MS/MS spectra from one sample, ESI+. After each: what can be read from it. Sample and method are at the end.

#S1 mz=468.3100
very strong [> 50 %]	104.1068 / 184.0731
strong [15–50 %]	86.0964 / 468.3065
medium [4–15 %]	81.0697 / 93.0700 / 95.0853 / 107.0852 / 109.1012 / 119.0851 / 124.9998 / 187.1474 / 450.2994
LPC 14:0, C22H47NO7P, [M]+ (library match). Compound class: lysophosphatidylcholine. It comes off at 5.7 min.
Fragment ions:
  m/z 86.0964 C5H12N+
  m/z 104.1068 C5H14NO+
  m/z 124.9998 C2H6O4P+
  m/z 184.0731 C5H15NO4P+
  m/z 450.2994 C22H45NO6P+ (loss of H2O)
  m/z 468.3065 precursor

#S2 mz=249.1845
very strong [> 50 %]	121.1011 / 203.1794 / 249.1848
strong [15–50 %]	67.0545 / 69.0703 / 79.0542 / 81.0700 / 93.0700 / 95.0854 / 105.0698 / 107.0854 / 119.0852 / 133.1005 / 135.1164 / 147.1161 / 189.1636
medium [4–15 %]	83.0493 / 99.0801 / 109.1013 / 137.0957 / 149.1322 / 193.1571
Ion formula C16H25O2+; adduct and structure open. Confidence 1.00. It comes off at 5.6 min.
Fragment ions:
  m/z 67.0545 C5H7+ (loss of C11H18O2)
  m/z 69.0703 C5H9+ (loss of C11H16O2)
  m/z 79.0542 C6H7+ (loss of C10H18O2)
  m/z 81.0700 C6H9+ (loss of C10H16O2)
  m/z 83.0493 C5H7O+ (loss of C11H18O)
  m/z 93.0700 C7H9+ (loss of C9H16O2)
  m/z 95.0854 C7H11+ (loss of C9H14O2)
  m/z 99.0801 C6H11O+ (loss of C10H14O)
  m/z 105.0698 C8H9+ (loss of C8H16O2)
  m/z 107.0854 C8H11+ (loss of C8H14O2)
  m/z 109.1013 C8H13+ (loss of C8H12O2)
  m/z 119.0852 C9H11+ (loss of C7H14O2)
  m/z 121.1011 C9H13+ (loss of C7H12O2)
  m/z 133.1005 C10H13+ (loss of C6H12O2)
  m/z 135.1164 C10H15+ (loss of C6H10O2)
  m/z 137.0957 C9H13O+ (loss of C7H12O)
  m/z 147.1161 C11H15+ (loss of C5H10O2)
  m/z 149.1322 C11H17+ (loss of C5H8O2)
  m/z 189.1636 C14H21+ (loss of C2H4O2)
  m/z 203.1794 C15H23+ (loss of CH2O2)
  m/z 249.1848 precursor

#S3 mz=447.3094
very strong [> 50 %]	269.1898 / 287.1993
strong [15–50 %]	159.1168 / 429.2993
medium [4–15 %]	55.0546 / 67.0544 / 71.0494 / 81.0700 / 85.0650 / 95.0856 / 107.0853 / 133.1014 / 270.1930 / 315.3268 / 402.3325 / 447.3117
Ion formula C27H43O5+; adduct and structure open. Class: Steroids and steroid derivatives. Confidence 1.00. It comes off at 5.6 min.
Fragment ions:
  m/z 55.0546 C4H7+
  m/z 67.0544 C5H7+
  m/z 71.0494 C4H7O+
  m/z 81.0700 C6H9+
  m/z 85.0650 C5H9O+
  m/z 95.0856 C7H11+
  m/z 107.0853 C8H11+
  m/z 133.1014 C10H13+
  m/z 159.1168 C12H15+
  m/z 269.1898 C19H25O+ (loss of C8H18O4)
  m/z 287.1993 C19H27O2+ (loss of C8H16O3)
  m/z 429.2993 C27H41O4+ (loss of H2O)
  m/z 447.3117 precursor

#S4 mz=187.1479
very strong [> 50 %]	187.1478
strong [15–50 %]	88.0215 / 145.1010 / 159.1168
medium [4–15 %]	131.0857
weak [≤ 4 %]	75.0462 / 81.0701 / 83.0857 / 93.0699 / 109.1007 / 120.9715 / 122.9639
Ion formula C14H19+; adduct and structure open. Confidence 1.00. It comes off at 5.7 min.
Fragment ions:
  m/z 81.0701 C6H9+ (loss of C8H10)
  m/z 83.0857 C6H11+ (loss of C8H8)
  m/z 93.0699 C7H9+ (loss of C7H10)
  m/z 109.1007 C8H13+ (loss of C6H6)
  m/z 131.0857 C10H11+ (loss of C4H8)
  m/z 145.1010 C11H13+ (loss of C3H6)
  m/z 159.1168 C12H15+ (loss of C2H4)
  m/z 187.1478 precursor

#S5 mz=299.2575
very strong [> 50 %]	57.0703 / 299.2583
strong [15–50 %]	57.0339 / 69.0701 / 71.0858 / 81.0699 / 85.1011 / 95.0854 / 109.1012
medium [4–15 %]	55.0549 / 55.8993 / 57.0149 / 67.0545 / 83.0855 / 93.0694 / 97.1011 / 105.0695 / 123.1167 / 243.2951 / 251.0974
Ion formula C18H35O3+; adduct and structure open. Class: Glycerolipids. Confidence 1.00. It comes off at 5.7 min.
Fragment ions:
  m/z 55.0549 C4H7+
  m/z 57.0339 C3H5O+
  m/z 57.0703 C4H9+
  m/z 67.0545 C5H7+
  m/z 69.0701 C5H9+
  m/z 71.0858 C5H11+
  m/z 81.0699 C6H9+
  m/z 83.0855 C6H11+
  m/z 85.1011 C6H13+
  m/z 93.0694 C7H9+
  m/z 95.0854 C7H11+
  m/z 97.1011 C7H13+
  m/z 105.0695 C8H9+ (loss of C10H26O3)
  m/z 109.1012 C8H13+ (loss of C10H22O3)
  m/z 123.1167 C9H15+ (loss of C9H20O3)
  m/z 299.2583 precursor

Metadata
Organism: Mus musculus
Instrument: Q Exactive
Run details: sleep: sleep deprivation; treatment: MV; latitude and longitude as deposited: 42.06 N, 87.67 W; strain: C57BL/6N; extract: methanol-water (1:1); time: post stress; material: stool; method: C18 reverse phase, positive mode, Q Exactive
Title: ONR Primary - Stool
Keywords: sleep, GNPS, ONR, Stool, Metabolomics
MassIVE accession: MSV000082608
